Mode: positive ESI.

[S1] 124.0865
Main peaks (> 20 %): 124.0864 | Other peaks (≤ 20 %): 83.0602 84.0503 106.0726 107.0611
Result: The ion is C6H10N3+. Retention time: 9.7 min.
Fragment ions: m/z 83.0602 C4H7N2+ loss of C2H3N; m/z 107.0611 C6H7N2+ loss of NH3; m/z 124.0864 C6H10N3+ (precursor)

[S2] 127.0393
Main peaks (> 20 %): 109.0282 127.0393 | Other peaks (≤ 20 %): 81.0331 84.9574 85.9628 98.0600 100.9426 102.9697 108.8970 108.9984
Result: The ion is C6H7O3+. Retention time: 1.4 min.
Fragment ions: m/z 81.0331 C5H5O+ loss of CH2O2; m/z 109.0282 C6H5O2+ loss of H2O; m/z 127.0393 C6H7O3+ (precursor)

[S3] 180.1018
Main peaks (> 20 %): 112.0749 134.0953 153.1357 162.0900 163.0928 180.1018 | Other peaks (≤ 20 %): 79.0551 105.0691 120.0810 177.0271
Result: Ion C10H14NO2+, likely [M+H]+ of C10H13NO2; structure open. Retention time: 2.3 min.
Fragment ions: m/z 79.0551 C6H7+; m/z 105.0691 C8H9+ loss of C2H5NO2; m/z 112.0749 C6H10NO+ loss of C4H4O; m/z 120.0810 C8H10N+ loss of C2H4O2; m/z 134.0953 C9H12N+ loss of CH2O2; m/z 162.0900 C10H12NO+ loss of H2O; m/z 180.1018 C10H14NO2+ (precursor)

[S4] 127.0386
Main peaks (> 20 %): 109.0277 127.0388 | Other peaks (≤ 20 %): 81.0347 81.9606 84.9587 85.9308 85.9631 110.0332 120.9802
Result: The ion is C6H7O3+. Retention time: 0.9 min.
Fragment ions: m/z 109.0277 C6H5O2+ loss of H2O; m/z 127.0388 C6H7O3+ (precursor)

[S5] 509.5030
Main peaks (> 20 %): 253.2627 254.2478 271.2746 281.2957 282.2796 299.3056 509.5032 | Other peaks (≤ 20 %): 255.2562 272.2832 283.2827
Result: Ion C32H65N2O2+, likely [M+H]+ of C32H64N2O2; structure open. Retention time: 9.3 min.
Ranked candidates for C32H64N2O2 [M+H]+: N-[2-(tetradecanoylamino)ethyl]hexadecanamide, CCCCCCCCCCCCCCCC(=O)NCCNC(=O)CCCCCCCCCCCCC: 50%; none of these: 50%
Fragment ions: m/z 253.2627 C16H33N2+; m/z 254.2478 C16H32NO+; m/z 271.2746 C16H35N2O+; m/z 281.2957 C18H37N2+; m/z 282.2796 C18H36NO+; m/z 299.3056 C18H39N2O+; m/z 509.5032 C32H65N2O2+ (precursor)

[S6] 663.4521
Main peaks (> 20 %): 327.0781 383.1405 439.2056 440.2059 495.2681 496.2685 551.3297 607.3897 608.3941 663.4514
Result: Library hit: Tris(2,4-di-tert-butylphenyl)phosphate; C42H63O4P; [M+H]+; CC(C)(C)c1ccc(OP(=O)(Oc2ccc(C(C)(C)C)cc2C(C)(C)C)Oc2ccc(C(C)(C)C)cc2C(C)(C)C)c(C(C)(C)C)c1. Compound class: Organic acids and derivatives > Organic phosphoric acids and derivatives. Retention time: 9.6 min.
Fragment ions: m/z 383.1405 C22H24O4P+; m/z 495.2681 C30H40O4P+; m/z 551.3297 C34H48O4P+; m/z 607.3897 C38H56O4P+ loss of C4H8; m/z 663.4514 C42H64O4P+ (precursor)

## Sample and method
Instrument: maXis
Run details: method: C18 reverse phase, positive ESI, maXis Impact HD; run type: blank
Title: HMP cultures full set
